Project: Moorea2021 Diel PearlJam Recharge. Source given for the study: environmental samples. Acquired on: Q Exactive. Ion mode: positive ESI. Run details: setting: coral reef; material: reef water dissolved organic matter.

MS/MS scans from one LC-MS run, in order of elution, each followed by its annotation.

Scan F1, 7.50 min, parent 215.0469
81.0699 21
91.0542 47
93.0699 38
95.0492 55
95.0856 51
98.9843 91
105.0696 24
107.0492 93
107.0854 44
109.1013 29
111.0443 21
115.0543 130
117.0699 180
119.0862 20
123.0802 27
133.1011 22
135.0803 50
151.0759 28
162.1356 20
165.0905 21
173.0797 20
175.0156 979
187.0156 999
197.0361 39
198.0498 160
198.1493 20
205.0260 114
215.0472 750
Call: Ion C9H12O4P+, likely [M+H]+ of C9H11O4P; structure open.
Fragment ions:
- 215.0472 = precursor
- 187.0156 = C7H8O4P+ (loss of C2H4)
- 175.0156 = C6H8O4P+ (loss of C3H4)
- 135.0803 = C9H11O+ (loss of HPO3)
- 117.0699 = C9H9+ (loss of H3PO4)
- 115.0543 = C9H7+ (loss of H5O4P)
- 107.0854 = C8H11+
- 107.0492 = C7H7O+
- 98.9843 = H4O4P+
- 95.0856 = C7H11+
- 95.0492 = C6H7O+
- 91.0542 = C7H7+

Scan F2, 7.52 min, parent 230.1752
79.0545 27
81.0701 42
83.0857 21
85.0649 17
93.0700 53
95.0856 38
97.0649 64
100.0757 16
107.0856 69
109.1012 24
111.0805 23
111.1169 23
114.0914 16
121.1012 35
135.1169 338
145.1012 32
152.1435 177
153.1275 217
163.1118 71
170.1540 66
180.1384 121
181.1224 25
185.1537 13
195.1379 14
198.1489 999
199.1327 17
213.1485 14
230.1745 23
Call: The ion is C12H24NO3+.
Fragment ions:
- 230.1745 = precursor
- 198.1489 = C11H20NO2+ (loss of CH4O)
- 180.1384 = C11H18NO+ (loss of CH6O2)
- 170.1540 = C10H20NO+ (loss of C2H4O2)
- 163.1118 = C11H15O+ (loss of CH9NO2)
- 153.1275 = C10H17O+ (loss of C2H7NO2)
- 152.1435 = C10H18N+ (loss of C2H6O3)
- 135.1169 = C10H15+ (loss of C2H9NO3)
- 107.0856 = C8H11+
- 97.0649 = C6H9O+
- 93.0700 = C7H9+
- 81.0701 = C6H9+

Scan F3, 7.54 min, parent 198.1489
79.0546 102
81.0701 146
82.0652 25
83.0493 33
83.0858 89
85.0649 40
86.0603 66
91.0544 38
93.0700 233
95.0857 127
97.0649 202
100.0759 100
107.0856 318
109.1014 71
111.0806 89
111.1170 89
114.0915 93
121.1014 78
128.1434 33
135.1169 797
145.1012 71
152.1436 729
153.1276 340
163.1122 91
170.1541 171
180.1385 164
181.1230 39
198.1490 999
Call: The ion is C11H20NO2+.
Fragment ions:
- 198.1490 = precursor
- 181.1230 = C11H17O2+ (loss of NH3)
- 180.1385 = C11H18NO+ (loss of H2O)
- 170.1541 = C10H20NO+ (loss of CO)
- 163.1122 = C11H15O+ (loss of H2O + NH3)
- 153.1276 = C10H17O+ (loss of CH3NO)
- 152.1436 = C10H18N+ (loss of CH2O2)
- 145.1012 = C11H13+ (loss of 2 H2O + NH3)
- 135.1169 = C10H15+ (loss of CH5NO2)
- 128.1434 = C8H18N+ (loss of C3H2O2)
- 121.1014 = C9H13+ (loss of C2H7NO2)
- 114.0915 = C6H12NO+ (loss of C5H8O)
- 111.1170 = C8H15+ (loss of C3H5NO2)
- 111.0806 = C7H11O+ (loss of C4H9NO)
- 109.1014 = C8H13+ (loss of C3H7NO2)
- 107.0856 = C8H11+ (loss of C3H9NO2)
- 100.0759 = C5H10NO+ (loss of C6H10O)
- 97.0649 = C6H9O+
- 95.0857 = C7H11+
- 93.0700 = C7H9+
- 91.0544 = C7H7+
- 86.0603 = C4H8NO+
- 85.0649 = C5H9O+
- 83.0858 = C6H11+
- 83.0493 = C5H7O+
- 81.0701 = C6H9+
- 79.0546 = C6H7+

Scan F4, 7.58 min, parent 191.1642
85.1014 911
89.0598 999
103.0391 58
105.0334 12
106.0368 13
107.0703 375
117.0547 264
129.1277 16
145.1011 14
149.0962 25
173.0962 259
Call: Ion C10H23O3+, likely [M+H]+ of C10H22O3; structure open. Likely class: Organooxygen compounds.
Fragment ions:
- 107.0703 = C4H11O3+ (loss of C6H12)
- 89.0598 = C4H9O2+
- 85.1014 = C6H13+
Structure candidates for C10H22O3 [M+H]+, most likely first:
- 2-[2-(Hexyloxy)ethoxy]ethanol, CCCCCCOCCOCCO 29%
- 2-[2-(3-methylpentoxy)ethoxy]ethanol, CCC(C)CCOCCOCCO 4%
- none of these 67%

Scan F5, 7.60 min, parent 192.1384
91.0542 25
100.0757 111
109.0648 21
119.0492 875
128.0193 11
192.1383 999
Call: [M+H]+ of C12H17NO: DEET, CCN(CC)C(=O)c1cccc(C)c1.
Fragment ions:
- 192.1383 = precursor
- 119.0492 = C8H7O+ (loss of C4H11N)
- 100.0757 = C5H10NO+ (loss of C7H8)
Structure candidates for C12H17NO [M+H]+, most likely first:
- DEET, CCN(CC)C(=O)c1cccc(C)c1 94%
- none of these 6%

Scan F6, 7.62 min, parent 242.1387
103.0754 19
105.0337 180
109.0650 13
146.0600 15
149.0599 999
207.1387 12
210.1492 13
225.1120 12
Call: The ion is C12H20NO4+.
Fragment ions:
- 149.0599 = C9H9O2+ (loss of C3H11NO2)
- 105.0337 = C7H5O+

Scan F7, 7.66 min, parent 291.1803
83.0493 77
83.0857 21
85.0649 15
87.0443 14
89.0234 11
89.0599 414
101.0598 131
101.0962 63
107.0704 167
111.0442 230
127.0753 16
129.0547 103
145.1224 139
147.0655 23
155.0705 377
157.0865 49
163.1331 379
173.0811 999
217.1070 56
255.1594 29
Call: Ion C14H27O6+, likely [M+H]+ of C14H26O6; structure open.
Fragment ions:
- 217.1070 = C10H17O5+ (loss of C4H10O)
- 173.0811 = C8H13O4+
- 163.1331 = C8H19O3+
- 157.0865 = C8H13O3+
- 155.0705 = C8H11O3+
- 145.1224 = C8H17O2+
- 129.0547 = C6H9O3+
- 111.0442 = C6H7O2+
- 107.0704 = C4H11O3+
- 101.0962 = C6H13O+
- 101.0598 = C5H9O2+
- 89.0599 = C4H9O2+
- 83.0493 = C5H7O+
Structure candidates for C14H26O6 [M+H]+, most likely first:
- 6-[2-(2-butoxyethoxy)ethoxy]-6-oxohexanoic acid, CCCCOCCOCCOC(=O)CCCCC(=O)O 46%
- none of these 54%

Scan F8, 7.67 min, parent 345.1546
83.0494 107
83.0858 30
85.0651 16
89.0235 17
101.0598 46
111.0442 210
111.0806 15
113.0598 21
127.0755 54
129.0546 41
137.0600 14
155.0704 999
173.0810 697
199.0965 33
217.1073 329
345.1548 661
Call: The ion is C16H25O8+.
Fragment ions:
- 345.1548 = precursor
- 217.1073 = C10H17O5+
- 173.0810 = C8H13O4+
- 155.0704 = C8H11O3+
- 129.0546 = C6H9O3+
- 127.0755 = C7H11O2+
- 111.0442 = C6H7O2+
- 101.0598 = C5H9O2+
- 83.0494 = C5H7O+

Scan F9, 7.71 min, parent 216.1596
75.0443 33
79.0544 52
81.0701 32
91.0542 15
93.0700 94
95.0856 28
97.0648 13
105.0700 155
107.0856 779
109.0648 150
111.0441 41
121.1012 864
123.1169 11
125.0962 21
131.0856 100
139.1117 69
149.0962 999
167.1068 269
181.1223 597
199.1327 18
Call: Ion C11H22NO3+, likely [M+NH4]+ of C11H18O3; structure open.
Fragment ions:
- 181.1223 = C11H17O2+ (loss of H2O + NH3)
- 167.1068 = C10H15O2+ (loss of CH7NO)
- 149.0962 = C10H13O+ (loss of CH9NO2)
- 139.1117 = C9H15O+ (loss of C2H7NO2)
- 131.0856 = C10H11+ (loss of CH11NO3)
- 121.1012 = C9H13+ (loss of C2H9NO3)
- 111.0441 = C6H7O2+
- 109.0648 = C7H9O+
- 107.0856 = C8H11+
- 105.0700 = C8H9+
- 93.0700 = C7H9+
- 79.0544 = C6H7+

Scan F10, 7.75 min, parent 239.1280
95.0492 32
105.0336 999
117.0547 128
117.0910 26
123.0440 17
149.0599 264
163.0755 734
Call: Ion C13H19O4+, likely [M+H]+ of C13H18O4; structure open. Likely class: Benzene and substituted derivatives.
Fragment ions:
- 163.0755 = C10H11O2+ (loss of C3H8O2)
- 149.0599 = C9H9O2+ (loss of C4H10O2)
- 117.0547 = C5H9O3+
- 105.0336 = C7H5O+

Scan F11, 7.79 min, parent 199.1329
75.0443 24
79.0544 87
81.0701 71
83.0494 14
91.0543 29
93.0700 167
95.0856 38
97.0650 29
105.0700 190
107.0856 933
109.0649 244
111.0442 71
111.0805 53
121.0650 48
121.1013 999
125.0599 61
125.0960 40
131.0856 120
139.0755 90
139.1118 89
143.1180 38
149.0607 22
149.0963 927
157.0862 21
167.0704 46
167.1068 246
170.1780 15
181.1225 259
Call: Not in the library, but it fragments like Methyl jasmonate (CCC=CCC1C(=O)CCC1CC(=O)OC) offset by -26.0157 = -C2H2. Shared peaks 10, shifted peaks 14. Formula C11H18O3, [M+H]+. The scaffold is a hypothesis.
Fragment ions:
- 181.1225 = C11H17O2+ (loss of H2O)
- 167.1068 = C10H15O2+ (loss of CH4O)
- 149.0963 = C10H13O+ (loss of CH6O2)
- 139.1118 = C9H15O+ (loss of C2H4O2)
- 139.0755 = C8H11O2+ (loss of C3H8O)
- 131.0856 = C10H11+ (loss of CH8O3)
- 125.0960 = C8H13O+ (loss of C3H6O2)
- 125.0599 = C7H9O2+ (loss of C4H10O)
- 121.1013 = C9H13+ (loss of C2H6O3)
- 111.0805 = C7H11O+ (loss of C4H8O2)
- 111.0442 = C6H7O2+ (loss of C5H12O)
- 109.0649 = C7H9O+ (loss of C4H10O2)
- 107.0856 = C8H11+ (loss of C3H8O3)
- 105.0700 = C8H9+ (loss of C3H10O3)
- 97.0650 = C6H9O+
- 95.0856 = C7H11+
- 93.0700 = C7H9+
- 91.0543 = C7H7+
- 83.0494 = C5H7O+
- 81.0701 = C6H9+
- 79.0544 = C6H7+

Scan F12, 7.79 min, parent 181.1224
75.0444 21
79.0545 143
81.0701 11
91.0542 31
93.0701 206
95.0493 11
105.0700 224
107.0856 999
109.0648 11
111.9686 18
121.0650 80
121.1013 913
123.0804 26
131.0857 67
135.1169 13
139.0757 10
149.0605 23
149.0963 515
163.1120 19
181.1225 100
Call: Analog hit: Methyl jasmonate | CCC=CCC1C(=O)CCC1CC(=O)OC | [M+H-H2O]+ | delta -26.0157 | -C2H2. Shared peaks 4, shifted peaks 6. That gives C11H17O2+. May be an in-source fragment of F11.
Fragment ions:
- 181.1225 = precursor
- 163.1120 = C11H15O+ (loss of H2O)
- 149.0963 = C10H13O+ (loss of CH4O)
- 139.0757 = C8H11O2+ (loss of C3H6)
- 131.0857 = C10H11+ (loss of CH6O2)
- 121.1013 = C9H13+ (loss of C2H4O2)
- 107.0856 = C8H11+ (loss of C3H6O2)
- 105.0700 = C8H9+ (loss of C3H8O2)
- 93.0701 = C7H9+ (loss of C4H8O2)
- 91.0542 = C7H7+ (loss of C4H10O2)
- 81.0701 = C6H9+
- 79.0545 = C6H7+

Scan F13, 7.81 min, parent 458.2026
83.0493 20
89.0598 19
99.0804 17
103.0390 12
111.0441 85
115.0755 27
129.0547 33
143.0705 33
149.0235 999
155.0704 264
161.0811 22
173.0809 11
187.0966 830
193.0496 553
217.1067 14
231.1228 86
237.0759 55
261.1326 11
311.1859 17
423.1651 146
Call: Ion C21H32NO10+, likely [M+NH4]+ of C21H28O10; structure open.
Fragment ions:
- 423.1651 = C21H27O9+ (loss of H2O + NH3)
- 237.0759 = C12H13O5+
- 231.1228 = C11H19O5+
- 193.0496 = C10H9O4+
- 187.0966 = C9H15O4+
- 155.0704 = C8H11O3+
- 149.0235 = C8H5O3+
- 111.0441 = C6H7O2+

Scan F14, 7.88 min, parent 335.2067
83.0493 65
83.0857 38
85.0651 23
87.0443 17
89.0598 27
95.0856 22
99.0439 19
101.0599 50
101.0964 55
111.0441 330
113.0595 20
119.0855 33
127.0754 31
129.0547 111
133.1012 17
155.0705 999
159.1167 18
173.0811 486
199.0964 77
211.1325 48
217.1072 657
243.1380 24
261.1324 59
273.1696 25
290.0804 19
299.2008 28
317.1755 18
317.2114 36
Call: Ion C16H31O7+, likely [M+H]+ of C16H30O7; structure open.
Fragment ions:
- 261.1324 = C12H21O6+ (loss of C4H10O)
- 217.1072 = C10H17O5+
- 173.0811 = C8H13O4+
- 155.0705 = C8H11O3+
- 129.0547 = C6H9O3+
- 111.0441 = C6H7O2+
- 101.0964 = C6H13O+
- 101.0599 = C5H9O2+
- 83.0493 = C5H7O+

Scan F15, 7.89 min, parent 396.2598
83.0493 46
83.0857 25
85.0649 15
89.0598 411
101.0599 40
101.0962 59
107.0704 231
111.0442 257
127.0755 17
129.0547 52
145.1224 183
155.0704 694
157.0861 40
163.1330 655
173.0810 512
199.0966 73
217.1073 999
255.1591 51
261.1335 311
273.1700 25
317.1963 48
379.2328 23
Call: Ion C18H38NO8+, likely [M+NH4]+ of C18H34O8; structure open.
Fragment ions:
- 317.1963 = C16H29O6+ (loss of C2H9NO2)
- 217.1073 = C10H17O5+
- 199.0966 = C10H15O4+
- 173.0810 = C8H13O4+
- 163.1330 = C8H19O3+
- 157.0861 = C8H13O3+
- 155.0704 = C8H11O3+
- 145.1224 = C8H17O2+
- 129.0547 = C6H9O3+
- 111.0442 = C6H7O2+
- 107.0704 = C4H11O3+
- 101.0962 = C6H13O+
- 101.0599 = C5H9O2+
- 89.0598 = C4H9O2+
- 83.0493 = C5H7O+
Structure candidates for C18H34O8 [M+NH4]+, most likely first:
- CCCCOCCOCCOC(=O)CCCCC(=O)OCCOCCO (in silico) 19%
- none of these 81%

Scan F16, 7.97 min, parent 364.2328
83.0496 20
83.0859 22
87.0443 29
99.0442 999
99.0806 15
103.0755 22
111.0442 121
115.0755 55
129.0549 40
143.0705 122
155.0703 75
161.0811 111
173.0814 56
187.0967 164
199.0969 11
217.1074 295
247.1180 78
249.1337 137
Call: Best formula C17H30O7 as [M+NH4]+; not identified further.
Fragment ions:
- 249.1337 = C11H21O6+
- 247.1180 = C11H19O6+
- 217.1074 = C10H17O5+
- 187.0967 = C9H15O4+
- 173.0814 = C8H13O4+
- 161.0811 = C7H13O4+
- 155.0703 = C8H11O3+
- 143.0705 = C7H11O3+
- 129.0549 = C6H9O3+
- 115.0755 = C6H11O2+
- 111.0442 = C6H7O2+
- 99.0442 = C5H7O2+

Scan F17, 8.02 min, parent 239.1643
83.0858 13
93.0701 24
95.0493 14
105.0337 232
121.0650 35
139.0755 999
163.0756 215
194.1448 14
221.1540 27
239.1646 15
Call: Ion C14H23O3+, likely [M+H]+ of C14H22O3; structure open.
Fragment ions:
- 239.1646 = precursor
- 139.0755 = C8H11O2+
- 105.0337 = C7H5O+

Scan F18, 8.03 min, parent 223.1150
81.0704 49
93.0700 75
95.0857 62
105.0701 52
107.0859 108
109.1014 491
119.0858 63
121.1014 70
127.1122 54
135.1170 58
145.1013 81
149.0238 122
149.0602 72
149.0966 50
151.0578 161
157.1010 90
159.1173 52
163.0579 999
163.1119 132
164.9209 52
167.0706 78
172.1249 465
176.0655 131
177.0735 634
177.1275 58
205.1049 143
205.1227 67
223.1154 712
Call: The ion is C13H19OS+.
Fragment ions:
- 223.1154 = precursor
- 205.1049 = C13H17S+ (loss of H2O)
- 177.1275 = C12H17O+ (loss of CH2S)
- 177.0735 = C11H13S+ (loss of C2H6O)
- 176.0655 = C11H12S+•
- 172.1249 = C13H16+•
- 163.1119 = C11H15O+ (loss of C2H4S)
- 163.0579 = C10H11S+ (loss of C3H8O)
- 159.1173 = C12H15+ (loss of CH4OS)
- 157.1010 = C12H13+ (loss of CH6OS)
- 151.0578 = C9H11S+ (loss of C4H8O)
- 149.0966 = C10H13O+ (loss of C3H6S)
- 145.1013 = C11H13+ (loss of C2H6OS)
- 135.1170 = C10H15+ (loss of C3H4OS)
- 127.1122 = C8H15O+ (loss of C5H4S)
- 121.1014 = C9H13+
- 119.0858 = C9H11+
- 109.1014 = C8H13+
- 107.0859 = C8H11+
- 105.0701 = C8H9+
- 95.0857 = C7H11+
- 93.0700 = C7H9+
- 81.0704 = C6H9+

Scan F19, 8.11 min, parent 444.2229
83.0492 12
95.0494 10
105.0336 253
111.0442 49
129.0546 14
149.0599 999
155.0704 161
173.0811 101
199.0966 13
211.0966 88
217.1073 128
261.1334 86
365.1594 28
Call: Ion C21H34NO9+, likely [M+NH4]+ of C21H30O9; structure open.
Fragment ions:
- 261.1334 = C12H21O6+
- 217.1073 = C10H17O5+
- 211.0966 = C11H15O4+
- 173.0811 = C8H13O4+
- 155.0704 = C8H11O3+
- 149.0599 = C9H9O2+
- 111.0442 = C6H7O2+
- 105.0336 = C7H5O+
Structure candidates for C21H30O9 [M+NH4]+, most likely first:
- O=C(CCCCC(=O)OCCOCCOC(=O)c1ccccc1)OCCOCCO (in silico) 13%
- O=C(O)CCCCC(=O)OCCOCCOCCOCCOC(=O)c1ccccc1 8%
- none of these 79%

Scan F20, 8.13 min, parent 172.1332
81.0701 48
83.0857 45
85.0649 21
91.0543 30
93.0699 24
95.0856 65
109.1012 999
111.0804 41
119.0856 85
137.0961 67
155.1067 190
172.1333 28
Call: The ion is C9H18NO2+.
Fragment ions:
- 172.1333 = precursor
- 155.1067 = C9H15O2+ (loss of NH3)
- 137.0961 = C9H13O+ (loss of H2O + NH3)
- 119.0856 = C9H11+ (loss of 2 H2O + NH3)
- 111.0804 = C7H11O+ (loss of C2H7NO)
- 109.1012 = C8H13+ (loss of CH5NO2)
- 95.0856 = C7H11+ (loss of C2H7NO2)
- 83.0857 = C6H11+ (loss of C3H7NO2)
- 81.0701 = C6H9+ (loss of C3H9NO2)

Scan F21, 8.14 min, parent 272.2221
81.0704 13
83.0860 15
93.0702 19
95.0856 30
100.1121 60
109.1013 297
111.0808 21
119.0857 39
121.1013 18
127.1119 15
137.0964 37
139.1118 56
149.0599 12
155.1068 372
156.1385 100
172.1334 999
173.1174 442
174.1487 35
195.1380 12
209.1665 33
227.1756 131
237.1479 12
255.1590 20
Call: The ion is C15H30NO3+.
Fragment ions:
- 173.1174 = C9H17O3+ (loss of C6H13N)
- 172.1334 = C9H18NO2+
- 156.1385 = C9H18NO+
- 155.1068 = C9H15O2+
- 139.1118 = C9H15O+
- 109.1013 = C8H13+

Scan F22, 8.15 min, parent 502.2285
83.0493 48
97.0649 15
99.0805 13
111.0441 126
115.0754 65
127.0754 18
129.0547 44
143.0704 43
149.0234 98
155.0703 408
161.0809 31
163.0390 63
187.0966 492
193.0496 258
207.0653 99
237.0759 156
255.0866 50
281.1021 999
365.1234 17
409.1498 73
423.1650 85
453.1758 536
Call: Ion C23H36NO11+, likely [M+NH4]+ of C23H32O11; structure open. Likely class: Carboxylic acids and derivatives.
Fragment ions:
- 453.1758 = C22H29O10+ (loss of CH7NO)
- 423.1650 = C21H27O9+ (loss of C2H9NO2)
- 409.1498 = C20H25O9+ (loss of C3H11NO2)
- 281.1021 = C14H17O6+
- 255.0866 = C12H15O6+
- 237.0759 = C12H13O5+
- 207.0653 = C11H11O4+
- 193.0496 = C10H9O4+
- 187.0966 = C9H15O4+
- 163.0390 = C9H7O3+
- 155.0703 = C8H11O3+
- 149.0234 = C8H5O3+
- 143.0704 = C7H11O3+
- 129.0547 = C6H9O3+
- 115.0754 = C6H11O2+
- 111.0441 = C6H7O2+
- 83.0493 = C5H7O+
